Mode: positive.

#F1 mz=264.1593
(55.055;95) C4H7+
(83.049;37) C5H7O+
(87.044;28) C4H7O2+
(101.060;188) C5H9O2+
(122.072;112)
(164.107;459) C10H14NO+
(165.102;48)
(165.111;56)
(166.086;53) C9H12NO2+
(264.160;1000) C15H22NO3+ precursor
Call: Ion formula C15H22NO3+; adduct and structure open. Estimated probability 0.95. Observed at 72 s.

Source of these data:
Organism or sample type: Homo sapiens
MS platform: Q Exactive
Study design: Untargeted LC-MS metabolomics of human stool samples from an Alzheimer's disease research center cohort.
Sample metadata: material: stool
Title: U19 Stanford ADRC Samples
